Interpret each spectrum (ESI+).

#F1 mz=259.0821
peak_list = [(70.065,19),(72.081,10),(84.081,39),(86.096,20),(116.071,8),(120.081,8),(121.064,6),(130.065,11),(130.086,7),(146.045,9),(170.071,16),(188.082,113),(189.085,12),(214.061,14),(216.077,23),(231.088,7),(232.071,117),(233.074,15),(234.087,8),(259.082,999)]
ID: C12H11N4O3+; most likely C12H10N4O3 as [M+H]+. No structure assigned. Class: Pteridines and derivatives. Confidence 0.93. RT 1.9 min.
Fragment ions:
259.082 C12H11N4O3+ precursor
232.071 C11H10N3O3+ (HCN lost)
231.088 C11H11N4O2+ (CO lost)
216.077 C11H10N3O2+ (HNCO lost)
214.061 C11H8N3O2+ (CH3NO lost)
188.082 C10H10N3O+ (C2HNO2 lost)
170.071 C10H8N3+ (C2H3NO3 lost)
130.065 C9H8N+
121.064 C8H9O+
Structure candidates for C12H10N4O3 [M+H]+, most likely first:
8-methoxy-7-methyl-1H-benzo[g]pteridine-2,4-dione, COc1cc2nc3[nH]c(=O)[nH]c(=O)c3nc2cc1C, p=0.09
11-hydroxylumichrome, Cc1cc2nc3[nH]c(=O)[nH]c(=O)c3nc2cc1CO, p=0.07
not listed, p=0.84

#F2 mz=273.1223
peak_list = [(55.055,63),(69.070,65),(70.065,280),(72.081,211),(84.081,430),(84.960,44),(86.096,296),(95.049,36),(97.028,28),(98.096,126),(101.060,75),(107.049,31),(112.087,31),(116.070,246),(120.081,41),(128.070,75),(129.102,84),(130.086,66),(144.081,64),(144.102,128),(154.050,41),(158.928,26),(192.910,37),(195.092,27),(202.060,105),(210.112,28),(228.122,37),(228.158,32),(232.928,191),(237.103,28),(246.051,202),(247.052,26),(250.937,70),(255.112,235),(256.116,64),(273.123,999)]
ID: C15H17N2O3+; most likely C15H16N2O3 as [M+H]+. No structure assigned. Confidence 0.91. RT 2.0 min.
Fragment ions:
273.123 C15H17N2O3+ precursor
255.112 C15H15N2O2+ (H2O lost)
237.103 C15H13N2O+ (2 H2O lost)
195.092 C13H11N2+ (C2H6O3 lost)
154.050 C7H8NO3+
144.081 C10H10N+
130.086 C6H12NO2+
128.070 C6H10NO2+
120.081 C8H10N+
116.070 C5H10NO2+
107.049 C7H7O+
101.060 C5H9O2+
98.096 C6H12N+
97.028 C5H5O2+
95.049 C6H7O+
86.096 C5H12N+
84.081 C5H10N+
72.081 C4H10N+
70.065 C4H8N+
69.070 C5H9+
55.055 C4H7+
Structure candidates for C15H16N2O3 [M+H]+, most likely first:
4-(9H-Pyrido[3,4-b]indol-1-yl)-1,2,4-butanetriol, OCC(O)CC(O)c1nccc2c1[nH]c1ccccc12, p=0.28
not listed, p=0.72

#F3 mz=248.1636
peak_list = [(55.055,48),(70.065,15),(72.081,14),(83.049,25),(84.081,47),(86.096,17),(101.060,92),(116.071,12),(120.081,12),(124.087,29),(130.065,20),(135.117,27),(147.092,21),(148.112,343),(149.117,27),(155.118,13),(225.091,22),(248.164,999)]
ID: The ion is C15H22NO2+. Confidence 1.00. RT 2.0 min.
Fragment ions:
248.164 C15H22NO2+ precursor
148.112 C10H14N+
135.117 C10H15+
130.065 C9H8N+
101.060 C5H9O2+
86.096 C5H12N+
84.081 C5H10N+
83.049 C5H7O+
72.081 C4H10N+
70.065 C4H8N+
55.055 C4H7+

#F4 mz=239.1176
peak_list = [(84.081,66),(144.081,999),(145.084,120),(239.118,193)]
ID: Best ion formula, uncertain: C15H15N2O+. Confidence 0.62. RT 2.1 min.
Fragment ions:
239.118 C15H15N2O+ precursor
144.081 C10H10N+ (C5H5NO lost)
84.081 C5H10N+
Structure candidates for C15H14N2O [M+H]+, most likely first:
O=c1ccccn1CCc1c[nH]c2ccccc12 (in silico), p=0.11
1-[2-(1H-indol-3-yl)ethyl]pyrrole-2-carbaldehyde, O=Cc1cccn1CCc1c[nH]c2ccccc12, p=0.05
not listed, p=0.84

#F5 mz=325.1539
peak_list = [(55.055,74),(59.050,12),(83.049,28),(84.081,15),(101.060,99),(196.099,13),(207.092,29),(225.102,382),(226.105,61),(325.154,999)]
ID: Formula C19H20N2O3 ([M+H]+), rings plus double bonds: 11. No structure assigned. RT 2.3 min.
Fragment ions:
325.154 C19H21N2O3+ precursor
225.102 C14H13N2O+
207.092 C14H11N2+
101.060 C5H9O2+
83.049 C5H7O+
55.055 C4H7+

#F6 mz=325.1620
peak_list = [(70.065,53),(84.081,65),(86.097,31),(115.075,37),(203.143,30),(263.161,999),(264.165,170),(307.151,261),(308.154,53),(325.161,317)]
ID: C15H26NaO6+; most likely C15H26O6 as [M+Na]+. No structure assigned. Confidence 0.96. RT 2.5 min.
Fragment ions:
325.161 C15H26NaO6+ precursor
307.151 C15H24NaO5+ (H2O lost)
263.161 C14H24NaO3+ (CH2O3 lost)

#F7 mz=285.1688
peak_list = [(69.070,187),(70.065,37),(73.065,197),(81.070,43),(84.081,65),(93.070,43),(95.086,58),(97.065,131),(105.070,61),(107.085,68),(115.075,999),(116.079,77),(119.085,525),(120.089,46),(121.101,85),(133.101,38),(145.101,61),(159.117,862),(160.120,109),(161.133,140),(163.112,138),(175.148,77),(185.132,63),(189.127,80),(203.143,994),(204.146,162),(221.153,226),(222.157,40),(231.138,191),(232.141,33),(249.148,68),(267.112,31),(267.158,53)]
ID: The ion is C15H25O5+. Confidence 0.99. RT 2.5 min.
Fragment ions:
267.158 C15H23O4+ (H2O lost)
249.148 C15H21O3+ (2 H2O lost)
231.138 C15H19O2+ (3 H2O lost)
221.153 C14H21O2+ (CH2O2 + H2O lost)
203.143 C14H19O+ (CH6O4 lost)
189.127 C13H17O+ (C2H8O4 lost)
185.132 C14H17+
175.148 C13H19+
163.112 C11H15O+
161.133 C12H17+
159.117 C12H15+
145.101 C11H13+
121.101 C9H13+
119.085 C9H11+
115.075 C6H11O2+
107.085 C8H11+
105.070 C8H9+
97.065 C6H9O+
95.086 C7H11+
93.070 C7H9+
81.070 C6H9+
73.065 C4H9O+
69.070 C5H9+

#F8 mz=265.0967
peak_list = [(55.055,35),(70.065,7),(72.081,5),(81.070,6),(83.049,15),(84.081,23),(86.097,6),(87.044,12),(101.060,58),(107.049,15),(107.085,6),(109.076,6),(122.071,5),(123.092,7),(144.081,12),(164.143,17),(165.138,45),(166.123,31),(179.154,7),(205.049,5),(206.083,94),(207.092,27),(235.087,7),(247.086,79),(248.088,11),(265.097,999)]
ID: C16H13N2O2+; most likely C16H12N2O2 as [M+H]+. No structure assigned. Confidence 0.82. RT 2.6 min.
Fragment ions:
265.097 C16H13N2O2+ precursor
247.086 C16H11N2O+ (H2O lost)
235.087 C15H11N2O+ (CH2O lost)
207.092 C14H11N2+ (C2H2O2 lost)
206.083 C14H10N2+•
144.081 C10H10N+
107.049 C7H7O+
87.044 C4H7O2+
83.049 C5H7O+
55.055 C4H7+
Structure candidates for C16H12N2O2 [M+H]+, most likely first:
Perlolyrine, OCc1ccc(-c2nccc3c2[nH]c2ccccc23)o1, p=0.32
[2-(9H-pyrido[3,4-b]indol-1-yl)furan-3-yl]methanol, OCc1ccoc1-c1nccc2c1[nH]c1ccccc12, p=0.16
OCc1ccc(-c2nccc3[nH]c4ccccc4c23)o1, p=0.06
not listed, p=0.46

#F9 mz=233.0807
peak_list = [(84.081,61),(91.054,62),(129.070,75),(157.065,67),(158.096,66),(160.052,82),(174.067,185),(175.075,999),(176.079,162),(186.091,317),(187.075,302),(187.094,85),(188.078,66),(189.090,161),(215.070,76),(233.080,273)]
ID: C13H13O4+; most likely C13H12O4 as [M+H]+. No structure assigned. Confidence 0.90. RT 2.8 min.
Fragment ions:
233.080 C13H13O4+ precursor
215.070 C13H11O3+ (H2O lost)
189.090 C12H13O2+ (CO2 lost)
187.075 C12H11O2+ (CH2O2 lost)
175.075 C11H11O2+ (C2H2O2 lost)
174.067 C11H10O2+•
157.065 C11H9O+ (C2H4O3 lost)
129.070 C10H9+
91.054 C7H7+

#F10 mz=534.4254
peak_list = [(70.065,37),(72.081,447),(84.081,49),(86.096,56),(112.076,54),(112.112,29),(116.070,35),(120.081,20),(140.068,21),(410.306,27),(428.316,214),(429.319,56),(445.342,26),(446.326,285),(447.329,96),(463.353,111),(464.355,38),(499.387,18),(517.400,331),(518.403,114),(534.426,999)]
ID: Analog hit: a known compound | CC(CCC(=O)NCCCNCCCCN)C1CCC2C3C(O)CC4CC(O)CCC4(C)C3CCC12C | [M+H]+ | delta +13.9793 | +O -H2. Formula C31H55N3O4, [M+H]+. The link is tentative. RT 2.9 min.
Fragment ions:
534.426 C31H56N3O4+ precursor
517.400 C31H53N2O4+ (NH3 lost)
499.387 C31H51N2O3+ (H2O + NH3 lost)
446.326 C27H44NO4+ (C4H12N2 lost)
445.342 C27H45N2O3+ (C4H11NO lost)
112.112 C7H14N+
112.076 C6H10NO+
84.081 C5H10N+
72.081 C4H10N+

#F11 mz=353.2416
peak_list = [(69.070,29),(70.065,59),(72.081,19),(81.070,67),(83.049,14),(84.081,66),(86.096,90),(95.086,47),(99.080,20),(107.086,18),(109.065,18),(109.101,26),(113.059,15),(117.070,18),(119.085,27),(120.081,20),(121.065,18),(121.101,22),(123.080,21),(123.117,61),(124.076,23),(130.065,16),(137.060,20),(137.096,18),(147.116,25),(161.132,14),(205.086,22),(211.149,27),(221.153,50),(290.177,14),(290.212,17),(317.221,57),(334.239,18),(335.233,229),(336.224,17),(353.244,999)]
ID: Best ion formula, uncertain: C19H33N2O4+. Confidence 0.57. RT 3.0 min.
Fragment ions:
353.244 C19H33N2O4+ precursor
335.233 C19H31N2O3+ (H2O lost)
317.221 C19H29N2O2+ (2 H2O lost)
290.212 C18H28NO2+ (CH5NO2 lost)
221.153 C14H21O2+
211.149 C16H19+
161.132 C12H17+
147.116 C11H15+
137.096 C9H13O+
137.060 C8H9O2+
130.065 C9H8N+
124.076 C7H10NO+
123.117 C9H15+
123.080 C8H11O+
121.101 C9H13+
121.065 C8H9O+
120.081 C8H10N+
119.085 C9H11+
117.070 C9H9+
113.059 C6H9O2+
109.101 C8H13+
109.065 C7H9O+
107.086 C8H11+
99.080 C6H11O+
95.086 C7H11+
86.096 C5H12N+
84.081 C5H10N+
83.049 C5H7O+
81.070 C6H9+
72.081 C4H10N+
70.065 C4H8N+
69.070 C5H9+

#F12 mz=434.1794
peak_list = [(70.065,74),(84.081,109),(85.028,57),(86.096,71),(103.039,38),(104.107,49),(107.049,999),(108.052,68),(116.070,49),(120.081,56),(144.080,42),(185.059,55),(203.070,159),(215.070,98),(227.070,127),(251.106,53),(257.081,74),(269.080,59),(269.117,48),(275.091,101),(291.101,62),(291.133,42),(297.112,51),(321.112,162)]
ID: C22H28NO8+; most likely C22H24O8 as [M+NH4]+. No structure assigned. Confidence 0.96. RT 3.0 min.
Fragment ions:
321.112 C20H17O4+
297.112 C18H17O4+
291.101 C19H15O3+
275.091 C15H15O5+
269.117 C17H17O3+
269.080 C16H13O4+
257.081 C15H13O4+
251.106 C17H15O2+
227.070 C14H11O3+
215.070 C13H11O3+
203.070 C12H11O3+
185.059 C12H9O2+
107.049 C7H7O+
85.028 C4H5O2+

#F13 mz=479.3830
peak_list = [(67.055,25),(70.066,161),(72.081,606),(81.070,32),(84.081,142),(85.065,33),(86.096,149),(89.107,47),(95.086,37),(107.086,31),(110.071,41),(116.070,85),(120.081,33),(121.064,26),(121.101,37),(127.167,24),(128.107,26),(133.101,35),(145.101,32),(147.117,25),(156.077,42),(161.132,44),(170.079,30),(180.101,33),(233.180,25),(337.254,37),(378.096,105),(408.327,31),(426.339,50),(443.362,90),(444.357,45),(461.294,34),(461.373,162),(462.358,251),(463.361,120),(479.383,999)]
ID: The ion is C28H51N2O4+. Confidence 1.00. RT 3.1 min.
Fragment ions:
479.383 C28H51N2O4+ precursor
462.358 C28H48NO4+ (NH3 lost)
461.373 C28H49N2O3+ (H2O lost)
443.362 C28H47N2O2+ (2 H2O lost)
408.327 C28H42NO+ (H9NO3 lost)
180.101 C10H14NO2+
161.132 C12H17+
147.117 C11H15+
145.101 C11H13+
133.101 C10H13+
128.107 C7H14NO+
121.101 C9H13+
121.064 C8H9O+
120.081 C8H10N+
116.070 C5H10NO2+
107.086 C8H11+
95.086 C7H11+
89.107 C4H13N2+
86.096 C5H12N+
85.065 C5H9O+
84.081 C5H10N+
81.070 C6H9+
72.081 C4H10N+
70.066 C4H8N+
67.055 C5H7+

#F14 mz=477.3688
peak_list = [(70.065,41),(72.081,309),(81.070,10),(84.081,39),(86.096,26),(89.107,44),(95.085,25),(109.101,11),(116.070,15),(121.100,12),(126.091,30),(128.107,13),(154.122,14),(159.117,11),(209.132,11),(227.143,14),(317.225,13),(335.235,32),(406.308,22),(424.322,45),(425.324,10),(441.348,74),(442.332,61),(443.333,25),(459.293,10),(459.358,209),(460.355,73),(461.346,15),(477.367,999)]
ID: C28H49N2O4+; most likely C28H48N2O4 as [M+H]+. No structure assigned. Class: Steroids and steroid derivatives. Confidence 0.90. RT 3.2 min.
Fragment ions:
477.367 C28H49N2O4+ precursor
459.358 C28H47N2O3+ (H2O lost)
442.332 C28H44NO3+ (H2O + NH3 lost)
441.348 C28H45N2O2+ (2 H2O lost)
424.322 C28H42NO2+ (2 H2O + NH3 lost)
406.308 C28H40NO+ (H9NO3 lost)
227.143 C16H19O+
154.122 C9H16NO+
128.107 C7H14NO+
126.091 C7H12NO+
116.070 C5H10NO2+
95.085 C7H11+
89.107 C4H13N2+
86.096 C5H12N+
84.081 C5H10N+
72.081 C4H10N+
70.065 C4H8N+
Structure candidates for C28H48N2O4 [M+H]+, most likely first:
CC(CCC(=O)NCCCCN)C1CCC2C3C(=O)C(O)C4CC(O)CCC4(C)C3CCC12C (in silico), p=0.15
CC(CCC(=O)NCCCCN)C1CCC2C3C(O)CC4CC(=O)CCC4(C)C3CC(O)C12C (in silico), p=0.05
not listed, p=0.80

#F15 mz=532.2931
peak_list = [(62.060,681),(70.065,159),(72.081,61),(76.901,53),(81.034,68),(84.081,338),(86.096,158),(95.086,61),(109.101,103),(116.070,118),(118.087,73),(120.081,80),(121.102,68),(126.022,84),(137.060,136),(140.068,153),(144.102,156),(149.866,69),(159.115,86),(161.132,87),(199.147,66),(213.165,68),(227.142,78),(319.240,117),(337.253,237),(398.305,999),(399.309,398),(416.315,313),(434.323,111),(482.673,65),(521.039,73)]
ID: C26H46NO8S+; most likely C26H45NO8S as [M+H]+. No structure assigned. Class: Steroids and steroid derivatives. Confidence 0.96. RT 3.4 min.
Fragment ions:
337.253 C24H33O+
319.240 C24H31+
227.142 C16H19O+
213.165 C16H21+
199.147 C15H19+
161.132 C12H17+
144.102 C7H14NO2+
137.060 C8H9O2+
126.022 C2H8NO3S+
121.102 C9H13+
120.081 C8H10N+
118.087 C5H12NO2+
116.070 C5H10NO2+
109.101 C8H13+
95.086 C7H11+
86.096 C5H12N+
84.081 C5H10N+
81.034 C5H5O+
72.081 C4H10N+
70.065 C4H8N+
62.060 C2H8NO+

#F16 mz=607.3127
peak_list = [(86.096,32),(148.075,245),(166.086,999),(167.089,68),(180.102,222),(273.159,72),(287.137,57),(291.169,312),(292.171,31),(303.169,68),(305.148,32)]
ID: The ion is C33H43N4O7+. Class: Tetrapyrroles and derivatives. Confidence 0.97. RT 3.8 min.
Fragment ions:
303.169 C17H23N2O3+
291.169 C16H23N2O3+
287.137 C16H19N2O3+
273.159 C16H21N2O2+
180.102 C10H14NO2+
166.086 C9H12NO2+
148.075 C9H10NO+

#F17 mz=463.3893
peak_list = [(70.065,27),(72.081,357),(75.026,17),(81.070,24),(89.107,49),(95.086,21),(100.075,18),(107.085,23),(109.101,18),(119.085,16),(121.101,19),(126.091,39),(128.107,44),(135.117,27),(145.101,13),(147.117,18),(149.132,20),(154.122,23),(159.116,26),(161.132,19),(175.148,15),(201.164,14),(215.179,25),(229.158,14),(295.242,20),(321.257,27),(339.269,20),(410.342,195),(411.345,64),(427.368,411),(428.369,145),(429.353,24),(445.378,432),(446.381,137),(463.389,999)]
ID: C28H51N2O3+; most likely C28H50N2O3 as [M+H]+. No structure assigned. Class: Steroids and steroid derivatives. Confidence 0.98. RT 3.9 min.
Fragment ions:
463.389 C28H51N2O3+ precursor
445.378 C28H49N2O2+ (H2O lost)
427.368 C28H47N2O+ (2 H2O lost)
410.342 C28H44NO+ (2 H2O + NH3 lost)
215.179 C16H23+
161.132 C12H17+
159.116 C12H15+
154.122 C9H16NO+
149.132 C11H17+
147.117 C11H15+
135.117 C10H15+
128.107 C7H14NO+
126.091 C7H12NO+
121.101 C9H13+
109.101 C8H13+
107.085 C8H11+
100.075 C5H10NO+
95.086 C7H11+
89.107 C4H13N2+
81.070 C6H9+
72.081 C4H10N+
70.065 C4H8N+

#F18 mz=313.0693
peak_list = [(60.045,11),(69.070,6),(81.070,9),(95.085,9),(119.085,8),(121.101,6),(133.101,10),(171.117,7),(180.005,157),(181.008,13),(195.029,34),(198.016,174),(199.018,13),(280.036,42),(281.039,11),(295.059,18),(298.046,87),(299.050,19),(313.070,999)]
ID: C17H13O6+; most likely C17H12O6 as [M+H]+. No structure assigned. Confidence 0.98. RT 3.9 min.
Fragment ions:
313.070 C17H13O6+ precursor
298.046 C16H10O6+•
295.059 C17H11O5+ (H2O lost)
198.016 C8H6O6+•
195.029 C9H7O5+
Structure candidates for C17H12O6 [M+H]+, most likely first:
Betavulgarin, COc1c2c(cc3occ(-c4ccccc4O)c(=O)c13)OCO2, p=0.49
not listed, p=0.51

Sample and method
Organism: Mus musculus
MS platform: Q Exactive
Strain: C57BL/6N
Material: feces
Method: C18 UHPLC, Q Exactive, positive mode
Study: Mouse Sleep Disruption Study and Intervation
Keywords: Sleep Disruption
